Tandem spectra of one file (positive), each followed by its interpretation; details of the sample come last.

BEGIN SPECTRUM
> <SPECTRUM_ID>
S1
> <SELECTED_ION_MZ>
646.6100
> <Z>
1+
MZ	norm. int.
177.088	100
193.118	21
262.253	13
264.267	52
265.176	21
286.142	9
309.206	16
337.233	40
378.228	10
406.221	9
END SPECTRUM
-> ceramide; Cer 18:1;O2/24:2; C42H79NO3; [M+H]+. Elutes at 654 s.
Assigned peaks: 262.253 = C18H32N+ | 264.267 = C18H34N+

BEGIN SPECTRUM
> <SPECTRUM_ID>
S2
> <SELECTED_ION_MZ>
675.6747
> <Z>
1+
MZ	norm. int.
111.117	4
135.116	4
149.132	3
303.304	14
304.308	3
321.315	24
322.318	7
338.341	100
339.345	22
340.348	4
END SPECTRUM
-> Composition C44H87N2O2+; not identified further. Elutes at 592 s.
Assigned peaks: 135.116 = C10H15+ | 303.304 = C22H39+ | 321.315 = C22H41O+ | 338.341 = C22H44NO+

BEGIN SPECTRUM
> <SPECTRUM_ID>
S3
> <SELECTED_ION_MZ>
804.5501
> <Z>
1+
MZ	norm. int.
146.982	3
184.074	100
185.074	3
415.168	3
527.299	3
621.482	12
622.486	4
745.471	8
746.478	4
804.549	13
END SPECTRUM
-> Composition C44H80NNaO8P+; not identified further. Class: Glycerophospholipids. Elutes at 569 s.
Assigned peaks: 745.471 = C41H71NaO8P+ loss of C3H9N | 804.549 = precursor

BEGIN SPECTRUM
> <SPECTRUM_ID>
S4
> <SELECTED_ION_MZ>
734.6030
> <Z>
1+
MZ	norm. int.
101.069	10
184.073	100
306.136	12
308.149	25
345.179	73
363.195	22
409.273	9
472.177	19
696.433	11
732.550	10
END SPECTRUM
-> ether phosphatidylcholine; PC O-33:0; C41H84NO7P; [M+H]+. Only the total of carbons and double bonds is known. Elutes at 688 s.
Assigned peaks: 184.073 = C5H15NO4P+ | 409.273 = C20H42O6P+

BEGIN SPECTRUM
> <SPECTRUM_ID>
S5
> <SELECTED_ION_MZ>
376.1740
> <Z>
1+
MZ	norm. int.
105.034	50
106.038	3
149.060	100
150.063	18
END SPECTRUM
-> [M+NH4]+ of C20H22O6: Triethylene glycol dibenzoate, O=C(OCCOCCOCCOC(=O)c1ccccc1)c1ccccc1. Class: Benzene and substituted derivatives. Elutes at 382 s.
Structure candidates for C20H22O6 [M+NH4]+, most likely first: Triethylene glycol dibenzoate, O=C(OCCOCCOCCOC(=O)c1ccccc1)c1ccccc1, p=0.97 | something else, p=0.03
Assigned peaks: 105.034 = C7H5O+ benzoyl | 149.060 = C9H9O2+

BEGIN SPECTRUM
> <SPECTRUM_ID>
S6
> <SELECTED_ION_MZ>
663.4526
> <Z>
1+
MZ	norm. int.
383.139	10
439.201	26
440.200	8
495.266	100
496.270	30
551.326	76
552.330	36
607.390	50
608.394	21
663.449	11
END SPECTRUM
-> C42H63O4P, seen as [M+H]+. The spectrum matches Tris(2,4-di-tert-butylphenyl)phosphate, C(C)(C)(C)c1ccc(OP(=O)(Oc2ccc(C(C)(C)C)cc2C(C)(C)C)Oc2ccc(C(C)(C)C)cc2C(C)(C)C)c(C(C)(C)C)c1 (MSI level 2). Elutes at 787 s.
Assigned peaks: 383.139 = C22H24O4P+ | 439.201 = C26H32O4P+ | 495.266 = C30H40O4P+ loss of C12H24 | 551.326 = C34H48O4P+ loss of C8H16 | 607.390 = C38H56O4P+ loss of C4H8 | 663.449 = precursor

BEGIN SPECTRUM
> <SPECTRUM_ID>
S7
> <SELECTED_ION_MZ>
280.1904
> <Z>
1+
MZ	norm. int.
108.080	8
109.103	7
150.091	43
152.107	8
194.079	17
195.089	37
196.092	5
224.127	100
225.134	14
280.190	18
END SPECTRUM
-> Likely formula C16H25NO3 ([M+H]+, ion C16H26NO3+). Elutes at 402 s.
Assigned peaks: 108.080 = C7H10N+ loss of C9H16O3 | 150.091 = C9H12NO+ loss of C7H14O2 | 152.107 = C9H14NO+ loss of C7H12O2 | 194.079 = C10H12NO3+ loss of C6H14 | 224.127 = C12H18NO3+ loss of C4H8 | 280.190 = precursor

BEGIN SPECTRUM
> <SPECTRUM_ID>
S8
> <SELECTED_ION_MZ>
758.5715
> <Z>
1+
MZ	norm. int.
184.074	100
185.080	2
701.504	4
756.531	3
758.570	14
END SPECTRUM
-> phosphatidylcholine; PC 34:2; C42H80NO8P; [M+H]+. Sum composition; the individual chains are not resolved. Elutes at 689 s.

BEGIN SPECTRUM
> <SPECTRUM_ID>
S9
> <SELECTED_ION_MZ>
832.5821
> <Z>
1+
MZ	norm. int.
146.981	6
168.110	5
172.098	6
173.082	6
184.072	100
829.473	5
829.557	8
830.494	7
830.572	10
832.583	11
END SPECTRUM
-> Likely formula C48H82NO8P ([M+H]+, ion C48H83NO8P+). Class: Glycerophospholipids. Elutes at 556 s.
Assigned peaks: 172.098 = C8H14NO3+ | 173.082 = C8H13O4+ | 184.072 = C5H15NO4P+ | 832.583 = precursor

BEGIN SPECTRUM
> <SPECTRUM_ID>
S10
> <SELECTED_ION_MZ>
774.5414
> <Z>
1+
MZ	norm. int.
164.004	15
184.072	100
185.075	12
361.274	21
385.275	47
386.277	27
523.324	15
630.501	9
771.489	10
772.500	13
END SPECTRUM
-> Ion formula probably C45H77NO7P+. Elutes at 580 s.
Assigned peaks: 184.072 = C5H15NO4P+ | 361.274 = C23H37O3+ | 630.501 = C39H69NO3P+ loss of C6H8O4

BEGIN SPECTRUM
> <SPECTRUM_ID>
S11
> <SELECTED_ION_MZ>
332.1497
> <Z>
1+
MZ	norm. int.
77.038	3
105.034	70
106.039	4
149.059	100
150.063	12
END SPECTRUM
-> [M+NH4]+ of C18H18O5: Diethylene glycol dibenzoate, O=C(OCCOCCOC(=O)c1ccccc1)c1ccccc1. Elutes at 380 s.
Structure candidates for C18H18O5 [M+NH4]+, most likely first: Diethylene glycol dibenzoate, O=C(OCCOCCOC(=O)c1ccccc1)c1ccccc1, p=0.96 | something else, p=0.04
Assigned peaks: 105.034 = C7H5O+ benzoyl | 149.059 = C9H9O2+ loss of C9H13NO3

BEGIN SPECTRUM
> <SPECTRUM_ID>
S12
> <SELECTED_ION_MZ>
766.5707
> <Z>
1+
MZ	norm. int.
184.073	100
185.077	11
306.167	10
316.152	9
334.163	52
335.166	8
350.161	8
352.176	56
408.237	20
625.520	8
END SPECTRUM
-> Lipid: PC O-36:5 (C44H80NO7P, [M+H]+). Sum composition; the individual chains are not resolved. Elutes at 615 s.
Assigned peaks: 184.073 = C5H15NO4P+ | 306.167 = C17H24NO4+

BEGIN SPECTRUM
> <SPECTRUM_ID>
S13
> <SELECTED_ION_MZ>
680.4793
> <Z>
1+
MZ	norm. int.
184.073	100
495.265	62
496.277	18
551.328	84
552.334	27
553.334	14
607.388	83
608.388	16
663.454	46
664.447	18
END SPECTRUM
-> Composition C42H67NO4P+; not identified further. Elutes at 513 s.
Assigned peaks: 184.073 = C5H15NO4P+ | 495.265 = C30H40O4P+ loss of C12H27N | 551.328 = C34H48O4P+ loss of C8H19N | 607.388 = C38H56O4P+ loss of C4H11N | 663.454 = C42H64O4P+ loss of NH3 | 664.447 = C41H63NO4P+ loss of CH4

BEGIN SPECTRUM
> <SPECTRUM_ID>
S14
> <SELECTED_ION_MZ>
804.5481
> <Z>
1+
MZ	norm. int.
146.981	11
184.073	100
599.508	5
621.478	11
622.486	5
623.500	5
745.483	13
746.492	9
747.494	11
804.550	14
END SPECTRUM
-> [M+H]+ of PC 38:7, C46H78NO8P. Elutes at 604 s.
Assigned peaks: 184.073 = C5H15NO4P+ | 745.483 = C43H70O8P+ loss of C3H9N | 747.494 = C43H72O8P+ loss of C3H7N | 804.550 = precursor

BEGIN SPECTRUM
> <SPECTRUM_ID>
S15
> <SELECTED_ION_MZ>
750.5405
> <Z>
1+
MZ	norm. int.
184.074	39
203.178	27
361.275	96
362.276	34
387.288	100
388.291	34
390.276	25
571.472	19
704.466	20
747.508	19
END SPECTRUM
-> Composition C43H77NO7P+; not identified further. Class: Glycerophospholipids. Elutes at 788 s.
Assigned peaks: 203.178 = C15H23+ | 361.275 = C23H37O3+ | 387.288 = C25H39O3+ | 571.472 = C37H63O4+ loss of C6H14NO3P

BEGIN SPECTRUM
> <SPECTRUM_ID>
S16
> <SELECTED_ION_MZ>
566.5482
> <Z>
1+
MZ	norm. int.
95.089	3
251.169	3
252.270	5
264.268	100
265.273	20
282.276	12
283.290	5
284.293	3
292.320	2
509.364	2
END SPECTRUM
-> [M+H]+ of Cer 18:1;O2/18:0, C36H71NO3 (rule-based lipid annotation). Elutes at 652 s.
Assigned peaks: 252.270 = C17H34N+ | 264.268 = C18H34N+ | 282.276 = C18H36NO+

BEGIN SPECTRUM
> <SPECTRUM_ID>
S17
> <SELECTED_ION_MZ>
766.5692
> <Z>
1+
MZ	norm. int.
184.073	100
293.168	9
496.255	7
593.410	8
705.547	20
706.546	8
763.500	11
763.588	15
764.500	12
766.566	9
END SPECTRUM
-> Lipid: PC O-36:5 (C44H80NO7P, [M+H]+). Only the total of carbons and double bonds is known. Elutes at 647 s.
Assigned peaks: 184.073 = C5H15NO4P+ | 706.546 = C42H77NO5P+ loss of C2H4O2 | 766.566 = precursor

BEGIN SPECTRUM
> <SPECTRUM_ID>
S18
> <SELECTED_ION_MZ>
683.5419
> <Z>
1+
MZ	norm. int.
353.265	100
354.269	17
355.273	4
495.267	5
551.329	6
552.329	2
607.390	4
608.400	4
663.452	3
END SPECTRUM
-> Composition C38H76NaO8+; not identified further. Elutes at 504 s.

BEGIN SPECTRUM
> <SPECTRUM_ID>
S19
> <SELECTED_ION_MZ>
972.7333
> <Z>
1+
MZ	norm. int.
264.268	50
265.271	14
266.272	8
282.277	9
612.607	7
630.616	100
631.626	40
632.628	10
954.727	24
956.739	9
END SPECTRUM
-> Likely formula C54H101NO13 ([M+H]+, ion C54H102NO13+). Elutes at 556 s.
Assigned peaks: 264.268 = C18H34N+ | 282.277 = C18H36NO+ | 612.607 = C42H78NO+ | 630.616 = C42H80NO2+ | 954.727 = C54H100NO12+ loss of H2O

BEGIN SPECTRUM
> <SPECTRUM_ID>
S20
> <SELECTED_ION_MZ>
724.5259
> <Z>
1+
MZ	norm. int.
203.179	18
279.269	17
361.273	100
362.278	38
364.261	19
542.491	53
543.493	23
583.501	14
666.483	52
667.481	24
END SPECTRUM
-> Composition C41H75NO7P+; not identified further. Class: Glycerophospholipids. Elutes at 610 s.
Assigned peaks: 203.179 = C15H23+ | 279.269 = C19H35O+ | 361.273 = C23H37O3+ | 542.491 = C36H64NO2+ loss of C5H11O5P | 666.483 = C38H69NO6P+ loss of C3H6O

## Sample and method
Organism or sample type: Homo sapiens
Instrument: maXis
Study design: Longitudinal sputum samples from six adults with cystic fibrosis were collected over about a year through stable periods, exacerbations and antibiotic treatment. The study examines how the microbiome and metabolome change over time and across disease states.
Clinical group: cystic fibrosis
Material: sputum
Method: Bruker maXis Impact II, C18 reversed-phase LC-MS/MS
Extract: ethyl acetate and methanol
Study: Longitudinal CF Sputum Samples
Accession: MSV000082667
